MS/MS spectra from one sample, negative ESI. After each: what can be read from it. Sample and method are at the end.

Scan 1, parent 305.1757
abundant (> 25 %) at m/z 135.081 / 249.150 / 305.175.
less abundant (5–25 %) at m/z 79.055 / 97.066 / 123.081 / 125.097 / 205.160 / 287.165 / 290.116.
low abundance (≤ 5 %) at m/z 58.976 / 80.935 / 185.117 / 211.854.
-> C18H25O4-; most likely C18H26O4 as [M-H]-. No structure assigned. Collision energy 27.5.
Peaks:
m/z 79.055 C6H7-
m/z 97.066 C6H9O-
m/z 123.081 C8H11O-
m/z 125.097 C8H13O-
m/z 135.081 C9H11O-
m/z 205.160 C14H21O-
m/z 249.150 C15H21O3-
m/z 287.165 C18H23O3-
m/z 305.175 precursor

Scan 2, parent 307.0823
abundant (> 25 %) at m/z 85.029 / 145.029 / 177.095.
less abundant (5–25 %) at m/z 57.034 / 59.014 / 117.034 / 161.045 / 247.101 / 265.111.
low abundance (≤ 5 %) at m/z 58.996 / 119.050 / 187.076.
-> C15H15O7-; most likely C15H16O7 as [M-H]-. No structure assigned. Collision energy 27.5.
Candidates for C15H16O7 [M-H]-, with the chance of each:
COC(=O)C(CCC(=O)O)OC(=O)C=Cc1ccc(O)cc1 (in silico): 9%
COC(=O)CCC(OC(=O)C=Cc1ccc(O)cc1)C(=O)O (in silico): 4%
none of these: 87%
Peaks:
m/z 57.034 C3H5O-
m/z 59.014 C2H3O2-
m/z 85.029 C4H5O2-
m/z 117.034 C8H5O-
m/z 145.029 C9H5O2-
m/z 161.045 C6H9O5-
m/z 187.076 C12H11O2-

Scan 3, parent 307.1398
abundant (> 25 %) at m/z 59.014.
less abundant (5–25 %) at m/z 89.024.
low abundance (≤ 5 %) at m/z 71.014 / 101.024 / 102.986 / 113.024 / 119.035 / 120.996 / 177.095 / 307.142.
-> C13H23O8-; most likely C13H24O8 as [M-H]-. No structure assigned. Collision energy 27.5.
Peaks:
m/z 59.014 C2H3O2-
m/z 71.014 C3H3O2-
m/z 89.024 C3H5O3-
m/z 307.142 precursor

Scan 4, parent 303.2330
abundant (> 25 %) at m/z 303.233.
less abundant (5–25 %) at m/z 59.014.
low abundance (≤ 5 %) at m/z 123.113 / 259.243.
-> Ion formula C20H31O2-; adduct and structure open. Collision energy 27.5.
Peaks:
m/z 59.014 C2H3O2-
m/z 303.233 precursor

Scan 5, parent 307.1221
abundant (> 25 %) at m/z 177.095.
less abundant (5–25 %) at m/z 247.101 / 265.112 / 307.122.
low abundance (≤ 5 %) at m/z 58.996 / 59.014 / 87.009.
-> Formula only (level 4): C13H24O6S, [M-H]-. Collision energy 27.5.
Peaks:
m/z 58.996 C2H3S-
m/z 59.014 C2H3O2-
m/z 177.095 C8H17O2S-
m/z 247.101 C11H19O4S-
m/z 265.112 C11H21O5S-
m/z 307.122 precursor

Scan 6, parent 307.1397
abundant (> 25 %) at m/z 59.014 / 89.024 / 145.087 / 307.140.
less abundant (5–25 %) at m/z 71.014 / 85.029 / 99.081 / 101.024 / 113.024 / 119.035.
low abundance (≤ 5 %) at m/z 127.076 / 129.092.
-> C13H23O8-; most likely C13H24O8 as [M-H]-. No structure assigned. Collision energy 27.5.
Peaks:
m/z 59.014 C2H3O2-
m/z 71.014 C3H3O2-
m/z 85.029 C4H5O2-
m/z 89.024 C3H5O3-
m/z 99.081 C6H11O-
m/z 101.024 C4H5O3-
m/z 113.024 C5H5O3-
m/z 119.035 C4H7O4-
m/z 127.076 C7H11O2-
m/z 145.087 C7H13O3-
m/z 307.140 precursor

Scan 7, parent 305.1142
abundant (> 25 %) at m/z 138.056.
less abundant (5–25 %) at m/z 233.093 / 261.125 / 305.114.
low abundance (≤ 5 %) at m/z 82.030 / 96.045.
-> C15H17N2O5-; most likely C15H18N2O5 as [M-H]-. No structure assigned. Collision energy 27.5.
Peaks:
m/z 138.056 C7H8NO2-
m/z 233.093 C12H13N2O3-
m/z 261.125 C14H17N2O3-
m/z 305.114 precursor

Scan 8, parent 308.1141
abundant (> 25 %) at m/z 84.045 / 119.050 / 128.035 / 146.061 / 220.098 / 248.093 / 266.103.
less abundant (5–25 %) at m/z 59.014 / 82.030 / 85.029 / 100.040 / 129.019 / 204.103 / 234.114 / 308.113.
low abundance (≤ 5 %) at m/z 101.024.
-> Ion formula C15H18NO6-; adduct and structure open. Collision energy 27.5.
Peaks:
m/z 59.014 C2H3O2-
m/z 82.030 C4H4NO-
m/z 84.045 C4H6NO-
m/z 85.029 C4H5O2-
m/z 100.040 C4H6NO2-
m/z 119.050 C8H7O-
m/z 128.035 C5H6NO3-
m/z 129.019 C5H5O4-
m/z 146.061 C9H8NO-
m/z 204.103 C12H14NO2-
m/z 220.098 C12H14NO3-
m/z 234.114 C13H16NO3-
m/z 248.093 C13H14NO4-
m/z 266.103 C13H16NO5-
m/z 308.113 precursor

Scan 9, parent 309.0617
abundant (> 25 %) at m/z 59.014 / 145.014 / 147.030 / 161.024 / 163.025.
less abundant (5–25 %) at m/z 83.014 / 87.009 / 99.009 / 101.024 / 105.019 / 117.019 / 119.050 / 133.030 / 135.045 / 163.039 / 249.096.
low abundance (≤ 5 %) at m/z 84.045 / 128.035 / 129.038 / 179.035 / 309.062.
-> Ion formula C14H13O8-; adduct and structure open. Collision energy 27.5.
Peaks:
m/z 59.014 C2H3O2-
m/z 83.014 C4H3O2-
m/z 87.009 C3H3O3-
m/z 99.009 C4H3O3-
m/z 101.024 C4H5O3-
m/z 105.019 C3H5O4-
m/z 117.019 C4H5O4-
m/z 119.050 C8H7O-
m/z 133.030 C8H5O2-
m/z 135.045 C8H7O2-
m/z 145.014 C5H5O5-
m/z 147.030 C5H7O5-
m/z 161.024 C9H5O3-
m/z 163.025 C5H7O6-
m/z 163.039 C9H7O3-
m/z 309.062 precursor

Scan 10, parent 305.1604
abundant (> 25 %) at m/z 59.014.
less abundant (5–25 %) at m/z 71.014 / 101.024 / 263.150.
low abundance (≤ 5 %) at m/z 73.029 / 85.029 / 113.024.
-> Ion formula C14H25O7-; adduct and structure open. Class: Fatty Acyls. Collision energy 27.5.
Peaks:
m/z 59.014 C2H3O2-
m/z 71.014 C3H3O2-
m/z 101.024 C4H5O3-
m/z 263.150 C12H23O6-

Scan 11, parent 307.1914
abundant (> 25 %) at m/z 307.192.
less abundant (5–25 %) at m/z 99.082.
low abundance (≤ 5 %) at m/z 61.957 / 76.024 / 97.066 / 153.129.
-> Ion formula C18H27O4-; adduct and structure open. Collision energy 27.5.
Peaks:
m/z 97.066 C6H9O-
m/z 99.082 C6H11O-
m/z 153.129 C10H17O-
m/z 307.192 precursor

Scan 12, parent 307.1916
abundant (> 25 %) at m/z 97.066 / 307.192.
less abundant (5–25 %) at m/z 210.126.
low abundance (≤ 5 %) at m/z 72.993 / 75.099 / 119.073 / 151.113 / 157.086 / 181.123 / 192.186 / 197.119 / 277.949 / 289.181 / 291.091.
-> Ion formula C18H27O4-; adduct and structure open. Collision energy 27.5.
Peaks:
m/z 72.993 C2HO3-
m/z 97.066 C6H9O-
m/z 151.113 C10H15O-
m/z 181.123 C11H17O2-
m/z 197.119 C11H17O3-
m/z 210.126 C12H18O3-•
m/z 289.181 C18H25O3-
m/z 307.192 precursor

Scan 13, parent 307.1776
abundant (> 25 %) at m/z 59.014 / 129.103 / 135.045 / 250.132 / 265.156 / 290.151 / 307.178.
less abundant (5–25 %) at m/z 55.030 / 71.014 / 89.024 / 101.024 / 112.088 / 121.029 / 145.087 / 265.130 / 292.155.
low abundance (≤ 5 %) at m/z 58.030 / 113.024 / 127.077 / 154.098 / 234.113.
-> C15H23N4O3-; most likely C15H24N4O3 as [M-H]-. No structure assigned. Collision energy 27.5.
Candidates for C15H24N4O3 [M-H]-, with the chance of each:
COc1cc(CCC(=O)NCCCCNC(=N)N)ccc1O (in silico): 18%
COc1ccc(CCC(=O)NCCCCNC(=N)N)cc1O (in silico): 7%
none of these: 75%
Peaks:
m/z 55.030 C2H3N2-
m/z 59.014 C2H3O2-
m/z 71.014 C3H3O2-
m/z 89.024 C3H5O3-
m/z 101.024 C4H5O3-
m/z 112.088 C5H10N3-
m/z 121.029 C7H5O2-
m/z 129.103 C6H13N2O-
m/z 135.045 C8H7O2-
m/z 145.087 C7H13O3-
m/z 250.132 C13H18N2O3-•
m/z 265.156 C14H21N2O3-
m/z 290.151 C15H20N3O3-
m/z 307.178 precursor

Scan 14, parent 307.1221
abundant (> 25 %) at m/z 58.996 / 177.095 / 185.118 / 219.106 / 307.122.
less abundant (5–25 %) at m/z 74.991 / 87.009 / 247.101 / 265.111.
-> The ion is best explained as C13H23O6S-. Collision energy 27.5.
Peaks:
m/z 58.996 C2H3S-
m/z 74.991 C2H3OS-
m/z 87.009 C3H3O3-
m/z 177.095 C8H17O2S-
m/z 185.118 C10H17O3-
m/z 219.106 C10H19O3S-
m/z 247.101 C11H19O4S-
m/z 307.122 precursor

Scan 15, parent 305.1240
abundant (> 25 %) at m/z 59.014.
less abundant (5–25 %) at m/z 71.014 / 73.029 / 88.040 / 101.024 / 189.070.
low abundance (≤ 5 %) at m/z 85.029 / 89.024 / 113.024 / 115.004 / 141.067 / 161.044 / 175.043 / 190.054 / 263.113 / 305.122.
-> Ion formula C13H21O8-; adduct and structure open. Collision energy 27.5.
Peaks:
m/z 59.014 C2H3O2-
m/z 71.014 C3H3O2-
m/z 73.029 C3H5O2-
m/z 85.029 C4H5O2-
m/z 89.024 C3H5O3-
m/z 101.024 C4H5O3-
m/z 113.024 C5H5O3-
m/z 115.004 C4H3O4-
m/z 263.113 C11H19O7-
m/z 305.122 precursor

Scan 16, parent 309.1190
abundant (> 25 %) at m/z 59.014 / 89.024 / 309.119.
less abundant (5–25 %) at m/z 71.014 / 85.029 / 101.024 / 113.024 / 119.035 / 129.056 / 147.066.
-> Level 3: related to the [M-H]- ion of Trehalose, OCC1OC(OC2OC(CO)C(O)C(O)C2O)C(O)C(O)C1O, with -O2 (-31.9898 Da). Ion C12H21O9-, neutral C12H22O9. Most simply two oxygens fewer, position undetermined. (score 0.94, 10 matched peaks). Collision energy 27.5.
Peaks:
m/z 59.014 C2H3O2-
m/z 71.014 C3H3O2-
m/z 85.029 C4H5O2-
m/z 89.024 C3H5O3-
m/z 101.024 C4H5O3-
m/z 113.024 C5H5O3-
m/z 119.035 C4H7O4-
m/z 129.056 C6H9O3-
m/z 147.066 C6H11O4-
m/z 309.119 precursor

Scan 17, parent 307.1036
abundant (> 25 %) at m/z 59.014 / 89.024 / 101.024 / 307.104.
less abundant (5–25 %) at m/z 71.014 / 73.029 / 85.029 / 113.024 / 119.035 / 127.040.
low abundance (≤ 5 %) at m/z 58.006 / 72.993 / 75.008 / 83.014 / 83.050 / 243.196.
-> C12H19O9-; most likely C12H20O9 as [M-H]-. No structure assigned. Collision energy 27.5.
Peaks:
m/z 59.014 C2H3O2-
m/z 71.014 C3H3O2-
m/z 73.029 C3H5O2-
m/z 83.014 C4H3O2-
m/z 85.029 C4H5O2-
m/z 89.024 C3H5O3-
m/z 101.024 C4H5O3-
m/z 113.024 C5H5O3-
m/z 119.035 C4H7O4-
m/z 127.040 C6H7O3-
m/z 307.104 precursor

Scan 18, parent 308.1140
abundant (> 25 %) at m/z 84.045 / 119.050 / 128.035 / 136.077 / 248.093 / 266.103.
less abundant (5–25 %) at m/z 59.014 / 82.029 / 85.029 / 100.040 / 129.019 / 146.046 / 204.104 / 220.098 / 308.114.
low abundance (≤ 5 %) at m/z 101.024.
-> Ion formula C15H18NO6-; adduct and structure open. Collision energy 27.5.
Peaks:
m/z 59.014 C2H3O2-
m/z 82.029 C4H4NO-
m/z 84.045 C4H6NO-
m/z 85.029 C4H5O2-
m/z 100.040 C4H6NO2-
m/z 119.050 C8H7O-
m/z 128.035 C5H6NO3-
m/z 129.019 C5H5O4-
m/z 136.077 C8H10NO-
m/z 146.046 C5H8NO4-
m/z 204.104 C12H14NO2-
m/z 220.098 C12H14NO3-
m/z 248.093 C13H14NO4-
m/z 266.103 C13H16NO5-
m/z 308.114 precursor

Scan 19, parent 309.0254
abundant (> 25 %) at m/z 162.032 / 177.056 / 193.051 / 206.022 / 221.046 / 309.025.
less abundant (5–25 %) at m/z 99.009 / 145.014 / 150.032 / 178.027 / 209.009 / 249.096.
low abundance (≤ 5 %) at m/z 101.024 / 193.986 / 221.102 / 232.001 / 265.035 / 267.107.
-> C13H9O9-; most likely C13H10O9 as [M-H]-. No structure assigned. Collision energy 27.5.
Candidates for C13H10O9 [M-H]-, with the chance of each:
7-hydroxy-4,8-dimethoxy-2-oxochromene-5,6-dicarboxylic acid, COc1c(O)c(C(=O)O)c(C(=O)O)c2c(OC)cc(=O)oc12: 31%
none of these: 69%
Peaks:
m/z 99.009 C4H3O3-
m/z 145.014 C5H5O5-
m/z 162.032 C9H6O3-•
m/z 177.056 C10H9O3-
m/z 178.027 C9H6O4-•
m/z 193.051 C10H9O4-
m/z 206.022 C10H6O5-•
m/z 209.009 C9H5O6-
m/z 221.046 C11H9O5-
m/z 265.035 C12H9O7-
m/z 309.025 precursor

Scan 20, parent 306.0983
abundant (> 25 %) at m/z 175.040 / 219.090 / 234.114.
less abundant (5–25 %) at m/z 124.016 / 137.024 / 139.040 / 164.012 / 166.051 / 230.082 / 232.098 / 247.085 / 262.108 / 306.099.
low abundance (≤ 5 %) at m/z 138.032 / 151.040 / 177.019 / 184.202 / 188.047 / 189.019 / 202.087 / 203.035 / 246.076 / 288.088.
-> C15H16NO6-; most likely C15H17NO6 as [M-H]-. No structure assigned. Collision energy 27.5.
Peaks:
m/z 124.016 C6H4O3-•
m/z 137.024 C7H5O3-
m/z 139.040 C7H7O3-
m/z 166.051 C8H8NO3-
m/z 175.040 C10H7O3-
m/z 219.090 C12H13NO3-•
m/z 230.082 C13H12NO3-
m/z 232.098 C13H14NO3-
m/z 234.114 C13H16NO3-
m/z 247.085 C13H13NO4-•
m/z 306.099 precursor

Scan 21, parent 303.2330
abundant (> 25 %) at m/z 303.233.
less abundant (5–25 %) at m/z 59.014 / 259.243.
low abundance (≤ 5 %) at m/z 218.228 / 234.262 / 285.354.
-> Ion formula C20H31O2-; adduct and structure open. Collision energy 27.5.
Peaks:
m/z 59.014 C2H3O2-
m/z 259.243 C19H31-
m/z 303.233 precursor

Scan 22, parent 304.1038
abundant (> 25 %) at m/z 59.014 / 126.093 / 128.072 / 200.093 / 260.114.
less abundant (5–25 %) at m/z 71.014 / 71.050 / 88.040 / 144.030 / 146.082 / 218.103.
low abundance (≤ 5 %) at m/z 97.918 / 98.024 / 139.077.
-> C12H18NO8-; most likely C12H19NO8 as [M-H]-. No structure assigned. Class: Carboxylic acids and derivatives. Collision energy 27.5.
Peaks:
m/z 59.014 C2H3O2-
m/z 71.014 C3H3O2-
m/z 71.050 C4H7O-
m/z 88.040 C3H6NO2-
m/z 98.024 C4H4NO2-
m/z 126.093 C7H12NO-
m/z 128.072 C6H10NO2-
m/z 144.030 C5H6NO4-
m/z 146.082 C6H12NO3-
m/z 200.093 C9H14NO4-
m/z 218.103 C9H16NO5-
m/z 260.114 C11H18NO6-

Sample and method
Organism listed for the study: Selaginella moellendorffii
Instrument: Q Exactive
Project: Reference metabolome of Selaginella moellendorffii, several tissues, redundant spectra removed
